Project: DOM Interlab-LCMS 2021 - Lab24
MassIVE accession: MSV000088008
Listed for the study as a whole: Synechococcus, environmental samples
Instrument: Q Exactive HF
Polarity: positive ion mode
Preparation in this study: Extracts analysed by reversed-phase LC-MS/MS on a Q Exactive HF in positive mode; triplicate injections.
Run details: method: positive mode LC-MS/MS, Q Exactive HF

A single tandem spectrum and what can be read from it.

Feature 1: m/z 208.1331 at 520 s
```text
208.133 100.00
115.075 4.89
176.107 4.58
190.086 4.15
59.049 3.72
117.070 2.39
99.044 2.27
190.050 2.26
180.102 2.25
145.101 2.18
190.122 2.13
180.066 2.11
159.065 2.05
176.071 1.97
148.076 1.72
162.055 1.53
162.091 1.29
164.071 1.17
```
Composition C12H18NO2+; not identified further. (p = 0.99).
Annotated peaks: 208.133 precursor | 190.122 C12H16NO+ loss of H2O | 180.102 C10H14NO2+ loss of C2H4 | 176.107 C11H14NO+ loss of CH4O | 164.071 C9H10NO2+ loss of C3H8 | 162.091 C10H12NO+ loss of C2H6O | 148.076 C9H10NO+ loss of C3H8O | 145.101 C11H13+ loss of CH5NO2 | 117.070 C9H9+ loss of C3H9NO2 | 115.075 C6H11O2+ loss of C6H7N | 99.044 C5H7O2+ loss of C7H11N | 59.049 C3H7O+ loss of C9H11NO
